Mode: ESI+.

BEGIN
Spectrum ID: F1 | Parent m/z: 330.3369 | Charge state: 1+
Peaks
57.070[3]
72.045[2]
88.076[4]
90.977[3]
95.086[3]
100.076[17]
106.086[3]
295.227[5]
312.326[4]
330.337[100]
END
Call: Composition C20H44NO2+; not identified further. Retention 301 s.

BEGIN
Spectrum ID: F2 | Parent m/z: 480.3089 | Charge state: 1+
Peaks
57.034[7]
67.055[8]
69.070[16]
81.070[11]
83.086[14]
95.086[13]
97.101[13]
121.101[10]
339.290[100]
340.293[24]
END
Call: Level 3: LPE 18:1 | C23H46NO7P | [M+H]+. Retention 304 s.

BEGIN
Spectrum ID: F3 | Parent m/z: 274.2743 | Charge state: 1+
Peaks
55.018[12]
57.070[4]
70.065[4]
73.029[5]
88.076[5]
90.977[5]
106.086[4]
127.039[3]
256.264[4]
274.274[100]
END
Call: Assigned ions: 256.264 C16H34NO+, 73.029 C3H5O2+, 57.070 C4H9+, 55.018 C3H3O+. Composition C16H36NO2+; not identified further. Class: Fatty Acyls. Retention 305 s.

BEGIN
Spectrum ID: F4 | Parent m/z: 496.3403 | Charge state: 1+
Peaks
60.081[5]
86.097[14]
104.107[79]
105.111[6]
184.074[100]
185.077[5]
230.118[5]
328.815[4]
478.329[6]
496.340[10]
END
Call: [M+H]+ of LPC 16:0, C24H50NO7P (rule-based lipid annotation). Retention 308 s.

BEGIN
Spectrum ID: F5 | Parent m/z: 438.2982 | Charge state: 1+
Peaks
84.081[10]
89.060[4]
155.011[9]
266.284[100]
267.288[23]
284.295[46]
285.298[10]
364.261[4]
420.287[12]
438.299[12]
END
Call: Peaks explained: 284.295 C18H38NO+, 266.284 C18H36N+. [M+H]+ of C21H44NO6P. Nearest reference: LPE O-16:1; the fit is partial. The chain is known only by its carbons and double bonds. Class: ether lysophosphatidylethanolamine. Retention 308 s.

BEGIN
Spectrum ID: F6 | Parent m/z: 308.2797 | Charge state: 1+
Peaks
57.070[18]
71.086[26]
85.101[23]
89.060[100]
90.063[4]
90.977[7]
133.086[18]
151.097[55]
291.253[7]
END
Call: C16H38NO4+; most likely C16H34O4 as [M+NH4]+. No structure assigned. Class: Organooxygen compounds. Retention 311 s.
Candidates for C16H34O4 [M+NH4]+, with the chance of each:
  2-[2-(2-decoxyethoxy)ethoxy]ethanol, CCCCCCCCCCOCCOCCOCCO 0.49
  2-[2-[2-(8-methylnonoxy)ethoxy]ethoxy]ethanol, CC(C)CCCCCCCOCCOCCOCCO 0.14
  2-[2-[2-(3-methylnonoxy)ethoxy]ethoxy]ethanol, CCCCCCC(C)CCOCCOCCOCCO 0.06
  2-[2-[2-(7-methylnonoxy)ethoxy]ethoxy]ethanol, CCC(C)CCCCCCOCCOCCOCCO 0.04
  none of these 0.27

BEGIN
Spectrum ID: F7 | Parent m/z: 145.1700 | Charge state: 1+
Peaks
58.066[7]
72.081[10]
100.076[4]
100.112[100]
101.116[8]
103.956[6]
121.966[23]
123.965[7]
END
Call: C8H21N2+; most likely C8H20N2 as [M+H]+. No structure assigned. Class: Organonitrogen compounds. Retention 315 s.
Candidates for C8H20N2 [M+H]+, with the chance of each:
  N,N'-diethylbutane-1,4-diamine, CCNCCCCNCC 0.32
  none of these 0.68

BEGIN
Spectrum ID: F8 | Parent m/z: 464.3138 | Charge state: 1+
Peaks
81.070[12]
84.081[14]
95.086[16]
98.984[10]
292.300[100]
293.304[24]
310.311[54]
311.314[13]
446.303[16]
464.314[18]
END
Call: C23H47NO6P+; most likely C23H46NO6P as [M+H]+. No structure assigned. Class: Glycerophospholipids. Retention 317 s.
Candidates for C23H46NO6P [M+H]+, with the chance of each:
  CCCCCC=CCC=CCCCCCCCCNCCOP(=O)(O)OCC(O)CO (in silico) 0.13
  none of these 0.87

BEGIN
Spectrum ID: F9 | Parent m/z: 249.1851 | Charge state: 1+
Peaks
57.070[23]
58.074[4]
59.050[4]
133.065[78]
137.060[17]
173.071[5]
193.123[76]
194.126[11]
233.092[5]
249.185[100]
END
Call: C16H25O2+; most likely C16H24O2 as [M+H]+. No structure assigned. Retention 317 s.
Candidates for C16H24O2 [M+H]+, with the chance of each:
  3',5'-Bis(tert-butyl)-4'-hydroxyacetophenone, CC(=O)c1cc(C(C)(C)C)c(O)c(C(C)(C)C)c1 0.42
  1-(3,5-dibutyl-4-hydroxyphenyl)ethanone, CCCCc1cc(C(C)=O)cc(CCCC)c1O 0.03
  none of these 0.55

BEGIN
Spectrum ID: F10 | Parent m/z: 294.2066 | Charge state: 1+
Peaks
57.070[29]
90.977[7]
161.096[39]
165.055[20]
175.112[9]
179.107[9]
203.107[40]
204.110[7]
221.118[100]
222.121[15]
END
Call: Main product ions: 221.118 C13H17O3+, 165.055 C9H9O3+, 161.096 C11H13O+, 57.070 C4H9+. Composition C17H28NO3+; not identified further. Class: Benzene and substituted derivatives. Retention 318 s.

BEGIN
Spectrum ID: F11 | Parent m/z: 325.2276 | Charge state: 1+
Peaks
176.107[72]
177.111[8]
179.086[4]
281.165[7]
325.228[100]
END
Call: Composition C21H29N2O+; not identified further. Class: Benzene and substituted derivatives. Retention 318 s.

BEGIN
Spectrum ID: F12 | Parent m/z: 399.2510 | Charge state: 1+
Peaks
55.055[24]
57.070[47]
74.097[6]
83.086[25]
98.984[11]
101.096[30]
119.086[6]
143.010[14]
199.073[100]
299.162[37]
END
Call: [M+H]+ of C18H39O7P: Tri(butoxyethyl)phosphate, CCCCOCCOP(=O)(OCCOCCCC)OCCOCCCC. Class: Organic phosphoric acids and derivatives. Retention 323 s.
Candidates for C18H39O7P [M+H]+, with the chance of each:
  Tri(butoxyethyl)phosphate, CCCCOCCOP(=O)(OCCOCCCC)OCCOCCCC 0.96
  none of these 0.04

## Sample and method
Species: Homo sapiens
Instrument: Q Exactive
Material: human milk
